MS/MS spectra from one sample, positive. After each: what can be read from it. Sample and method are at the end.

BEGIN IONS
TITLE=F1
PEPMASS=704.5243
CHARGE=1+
563.5038 100 C36H67O4+
95.0856 19 C7H11+
81.0702 13 C6H9+
83.0858 10 C6H11+
109.1011 8 C8H13+
85.1014 6 C6H13+
97.1013 6 C7H13+
121.1014 5 C9H13+
294.2797 5 C19H36NO+
135.1170 4 C10H15+
239.2371 2
123.1171 2
END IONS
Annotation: Fragments are those of a phosphatidylethanolamine. Mass fits PE 33:1, C38H74NO8P, as [M+H]+. Observed at 19.7 min.

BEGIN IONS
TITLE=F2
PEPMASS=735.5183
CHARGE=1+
563.5040 100 C36H67O4+
81.0701 19 C6H9+
95.0857 18 C7H11+
109.1013 12 C8H13+
83.0857 10 C6H11+
97.1012 8 C7H13+
85.1013 8 C6H13+
121.1014 4 C9H13+
135.1172 4
123.1168 4
239.2377 3
233.2270 3
251.2378 2
463.5488 2
END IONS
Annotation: Ion C39H76O10P+, likely [M+H]+ of C39H75O10P; structure open. Likely class: Glycerophospholipids. Estimated probability 0.96. Observed at 19.9 min.

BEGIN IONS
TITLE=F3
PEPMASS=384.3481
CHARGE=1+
338.3420 100 C22H44NO+ (CH2O2 lost)
97.1015 35 C7H13+
83.0859 26 C6H11+
303.3042 25 C22H39+ (CH7NO3 lost)
321.3155 23 C22H41O+ (CH5NO2 lost)
95.0857 21 C7H11+
109.1014 17 C8H13+
135.1171 16 C10H15+
81.0703 14 C6H9+
149.1328 9 C11H17+
85.1013 8 C6H13+
111.0804 8 C7H11O+
100.0757 7 C5H10NO+
121.1013 6 C9H13+
163.1490 6 C12H19+
111.1167 6 C8H15+
114.0913 5 C6H12NO+
128.1071 5 C7H14NO+
END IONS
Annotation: Ion C23H46NO3+, likely [M+H]+ of C23H45NO3; structure open. Estimated probability 0.96. Observed at 19.7 min.
Ranked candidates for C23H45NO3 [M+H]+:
  23-amino-23-oxotricosanoic acid, NC(=O)CCCCCCCCCCCCCCCCCCCCCC(=O)O 14%
  not listed 86%

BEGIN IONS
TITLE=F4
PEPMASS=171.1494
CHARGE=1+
171.1493 100 C9H19N2O+ (precursor)
89.0711 77 C3H9N2O+ (C6H10 lost)
83.0859 11 C6H11+ (C3H8N2O lost)
130.1590 2
END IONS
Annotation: Ion C9H19N2O+, likely [M+H]+ of C9H18N2O; structure open. Estimated probability 0.92. Observed at 20.0 min.

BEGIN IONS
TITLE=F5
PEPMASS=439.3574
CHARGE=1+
287.2005 100 C19H27O2+
161.0961 36 C11H13O+
439.3584 29 C30H47O2+ (precursor)
285.2212 27 C20H29O+
159.0807 24 C11H11O+
421.3473 18 C30H45O+ (H2O lost)
173.0962 17 C12H13O+
187.1115 16 C13H15O+
85.0651 15 C5H9O+
175.1117 15 C12H15O+
201.1278 13 C14H17O+
325.2514 13 C23H33O+
109.1011 13 C8H13+
295.2056 12 C21H27O+
95.0857 10 C7H11+
269.1899 10 C19H25O+
215.1432 9 C15H19O+
185.0968 9 C13H13O+
END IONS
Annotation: Composition C30H47O2+; not identified further. Estimated probability 0.99. Observed at 19.8 min.

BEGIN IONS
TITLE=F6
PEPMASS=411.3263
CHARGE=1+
411.3262 100 C28H43O2+ (precursor)
191.1068 13 C12H15O2+
83.0858 13 C6H11+
173.0961 11 C12H13O+
109.1014 8 C8H13+
121.0650 6 C8H9O+
269.1898 6 C19H25O+
107.0855 5 C8H11+
81.0701 5 C6H9+
285.1849 5 C19H25O2+
135.0801 5 C9H11O+
95.0856 5 C7H11+
93.0699 4 C7H9+
353.2838 4 C25H37O+ (C3H6O lost)
393.3161 4 C28H41O+ (H2O lost)
123.1166 4 C9H15+
149.1327 3 C11H17+
121.1012 3 C9H13+
END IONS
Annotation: Ion C28H43O2+, likely [M+H]+ of C28H42O2; structure open. Likely class: Steroids and steroid derivatives. Estimated probability 0.81. Observed at 19.8 min.
Ranked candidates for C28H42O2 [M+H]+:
  CC(C)C(C)C=CC(C)C1CCC2C3=C(CCC21C)C1(C)CCC(O)CC1=CC3=O 25%
  CC(C)C(C)C=CC(C)C1CCC2C3=CC(=O)C4(O)CC=CCC4(C)C3CCC21C 4%
  CC(C)C(C)C=CC(C)C1CCC2C3=CC=C4CC(O)CCC4(C)C3C(=O)CC21C 4%
  not listed 67%

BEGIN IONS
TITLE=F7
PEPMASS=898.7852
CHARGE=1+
601.5204 100 C39H69O4+
95.0857 66 C7H11+
81.0701 54 C6H9+
599.5065 48 C39H67O4+
603.5359 39 C39H71O4+
109.1014 37 C8H13+
597.4895 28 C39H65O4+
107.0855 14 C8H11+
79.0547 14 C6H7+
93.0702 14 C7H9+
83.0857 12 C6H11+
121.1014 11 C9H13+
123.1168 10 C9H15+
97.1010 10 C7H13+
135.1167 9 C10H15+
263.2364 7 C18H31O+
147.1171 7 C11H15+
575.8228 7
END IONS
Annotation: [M+NH4]+ of TG 54:5, C57H100O6 (rule-based lipid annotation). Observed at 19.9 min.

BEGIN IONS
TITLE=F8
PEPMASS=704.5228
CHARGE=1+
563.5041 100 C36H67O4+
95.0856 20 C7H11+
81.0701 14 C6H9+
109.1015 11 C8H13+
83.0858 10 C6H11+
97.1011 8 C7H13+
85.1014 7 C6H13+
294.2790 7 C19H36NO+
135.1167 6 C10H15+
121.1012 6 C9H13+
123.1176 4
239.2374 2
313.2736 2
END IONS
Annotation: PE 33:1, C38H74NO8P, [M+H]+; phosphatidylethanolamine by its class-specific fragments. Observed at 19.9 min.

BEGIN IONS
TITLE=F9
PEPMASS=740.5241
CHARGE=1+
599.5034 100 C39H67O4+
81.0702 33 C6H9+
95.0857 28 C7H11+
109.1015 14 C8H13+
93.0700 11 C7H9+
79.0544 11 C6H7+
83.0856 9 C6H11+
683.4647 6 C38H68O8P+ (C3H7N lost)
123.1170 6 C9H15+
121.1012 5 C9H13+
585.4873 5 C38H65O4+
97.1013 4 C7H13+
120.9665 4
563.5096 4
135.1171 4
731.5258 3
91.0540 3
618.0995 3
END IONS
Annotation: PE 36:4, C41H74NO8P, [M+H]+; phosphatidylethanolamine by its class-specific fragments. Observed at 19.9 min.

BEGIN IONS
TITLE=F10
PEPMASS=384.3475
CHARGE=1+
146.1177 100 C7H16NO2+
128.1071 46 C7H14NO+
338.3424 26 C22H44NO+ (CH2O2 lost)
86.0966 17 C5H12N+
321.3144 8 C22H41O+ (CH5NO2 lost)
95.0857 8 C7H11+
83.0858 7 C6H11+
104.1070 6 C5H14NO+
97.1015 6 C7H13+
303.3044 4
81.0702 3
121.1010 3
109.1016 3
135.1172 2
END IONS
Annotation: Ion C23H46NO3+, likely [M+H]+ of C23H45NO3; structure open. Likely class: Fatty Acyls. Estimated probability 0.94. Observed at 19.8 min.

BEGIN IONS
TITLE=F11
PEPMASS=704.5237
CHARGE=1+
563.5037 100 C36H67O4+
95.0856 19 C7H11+
81.0700 16 C6H9+
83.0857 11 C6H11+
109.1011 9 C8H13+
97.1012 7 C7H13+
85.1012 5 C6H13+
121.1013 5 C9H13+
135.1171 4
107.0857 3
123.1170 3
294.2793 3
93.0700 3
239.2376 3
149.1325 2
137.1331 2
END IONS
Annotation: phosphatidylethanolamine; PE 33:1; C38H74NO8P; [M+H]+. Observed at 19.8 min.

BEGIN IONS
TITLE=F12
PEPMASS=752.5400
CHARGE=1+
563.5041 100 C36H67O4+
95.0857 20 C7H11+
81.0701 14 C6H9+
184.0737 11
109.1013 10 C8H13+
83.0858 8 C6H11+
97.1014 8 C7H13+
135.1170 5 C10H15+
85.1015 5 C6H13+
313.2739 5 C19H37O3+
121.1014 5 C9H13+
123.1168 5 C9H15+
325.2750 4
107.0859 3
93.0700 3
239.2368 3
251.2372 3
79.0545 3
END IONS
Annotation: [M+NH4]+ of PG 33:1, C39H75O10P (rule-based lipid annotation). Observed at 19.9 min.

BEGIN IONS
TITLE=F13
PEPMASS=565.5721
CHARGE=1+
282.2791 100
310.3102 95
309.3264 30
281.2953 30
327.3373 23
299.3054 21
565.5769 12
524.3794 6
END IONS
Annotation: Not annotated. Observed at 19.7 min.

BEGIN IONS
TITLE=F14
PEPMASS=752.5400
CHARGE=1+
563.5040 100 C36H67O4+
95.0856 19 C7H11+
81.0702 16 C6H9+
109.1014 10 C8H13+
184.0734 10
83.0857 10 C6H11+
97.1013 8 C7H13+
135.1171 6 C10H15+
121.1013 5 C9H13+
85.1013 5 C6H13+
123.1171 4 C9H15+
313.2726 4
325.2731 4
107.0854 3
79.0546 3
239.2377 3
93.0701 3
251.2368 3
END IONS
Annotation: Fragments are those of a phosphatidylglycerol (or its isomer BMP). Mass fits PG 33:1, C39H75O10P, as [M+NH4]+. Observed at 19.8 min.

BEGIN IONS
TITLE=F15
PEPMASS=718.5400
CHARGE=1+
563.5043 100 C36H67O4+
95.0859 20 C7H11+
81.0702 19 C6H9+
577.5156 15
83.0857 14 C6H11+
109.1013 14 C8H13+
97.1014 9 C7H13+
85.1013 8 C6H13+
121.1014 4 C9H13+
123.1170 4 C9H15+
135.1174 4
137.1319 3
107.0860 3
149.1334 2
93.0698 2
434.3758 2
132.0774 2
345.8188 2
END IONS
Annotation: Composition C39H77NO8P+; not identified further. Likely class: Glycerophospholipids. Estimated probability 0.95. Observed at 19.9 min.

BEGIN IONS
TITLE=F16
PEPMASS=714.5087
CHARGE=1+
599.5029 100
81.0701 32 C6H9+
95.0857 25 C7H11+
109.1013 13 C8H13+
263.2362 10 C18H31O+
573.4809 8
121.1013 6 C9H13+
107.0854 6 C8H11+
93.0702 5 C7H9+
133.1013 5 C10H13+
97.1017 4 C7H13+
337.2767 4
245.2262 4
123.1169 4
105.0700 4
91.0544 3
487.2888 3
228.9792 3
END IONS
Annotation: Composition C39H73NO8P+; not identified further. Likely class: Glycerophospholipids. Estimated probability 0.96. Observed at 19.8 min.

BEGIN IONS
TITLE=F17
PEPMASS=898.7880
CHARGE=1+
601.5212 100 C39H69O4+
599.5029 94 C39H67O4+
95.0856 79 C7H11+
81.0702 76 C6H9+
603.5339 41 C39H71O4+
93.0700 39 C7H9+
109.1012 33 C8H13+
121.1014 25 C9H13+
135.1170 23 C10H15+
107.0855 21 C8H11+
79.0545 19 C6H7+
123.1170 19 C9H15+
83.0858 19 C6H11+
597.4883 18 C39H65O4+
133.1011 11 C10H13+
97.1011 11 C7H13+
263.2362 8 C18H31O+
147.1155 8
END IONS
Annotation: triacylglycerol; TG 54:5; C57H100O6; [M+NH4]+. Observed at 19.9 min.

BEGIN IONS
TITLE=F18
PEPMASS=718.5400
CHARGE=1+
563.5036 100 C36H67O4+
95.0856 23 C7H11+
577.5176 19 C37H69O4+
81.0702 16 C6H9+
83.0859 11 C6H11+
164.9205 11
109.1013 10 C8H13+
97.1013 9 C7H13+
121.1013 8 C9H13+
85.1013 7 C6H13+
135.1169 6 C10H15+
93.0700 5 C7H9+
195.0031 4
123.1166 4
239.2370 2
END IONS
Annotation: Composition C39H77NO8P+; not identified further. Likely class: Glycerophospholipids. Estimated probability 0.95. Observed at 19.7 min.

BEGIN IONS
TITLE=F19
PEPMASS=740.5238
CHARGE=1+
599.5039 100 C39H67O4+
81.0702 31 C6H9+
95.0856 28 C7H11+
109.1013 11 C8H13+
93.0700 11 C7H9+
121.1012 7 C9H13+
123.1169 7 C9H15+
107.0857 7 C8H11+
79.0546 6 C6H7+
83.0857 6 C6H11+
585.4865 6 C38H65O4+
133.1011 5 C10H13+
683.4618 5 C38H68O8P+ (C3H7N lost)
306.2786 5 C20H36NO+
120.9664 5
135.1168 5 C10H15+
119.0857 3
263.2370 3
END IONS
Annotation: PE 36:4, C41H74NO8P, [M+H]+; phosphatidylethanolamine by its class-specific fragments. Sum composition; the individual chains are not resolved. Observed at 19.7 min.

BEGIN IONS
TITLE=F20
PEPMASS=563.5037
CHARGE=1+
563.5038 100 C36H67O4+ (precursor)
95.0856 43 C7H11+
81.0702 34 C6H9+
83.0858 25 C6H11+
109.1013 23 C8H13+
97.1013 19 C7H13+
85.1013 13 C6H13+
522.3659 12
135.1169 10 C10H15+
121.1013 10 C9H13+
123.1168 9 C9H15+
107.0857 8 C8H11+
149.1325 7 C11H17+
93.0698 7 C7H9+
239.2371 7 C16H31O+
137.1329 5 C10H17+
79.0545 5 C6H7+
251.2379 5 C17H31O+
END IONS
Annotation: Ion C36H67O4+, likely [M+H-H2O]+ of C36H68O5; structure open. Likely class: Glycerolipids. Estimated probability 0.93. Observed at 19.8 min.

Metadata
Organism: Fusarium culmorum
MS platform: Q-Exactive
Preparation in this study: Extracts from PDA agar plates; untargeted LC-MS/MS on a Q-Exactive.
Treatment: monoculture
Medium: PDA agar
Project: Fusarium - Serratia Interaction
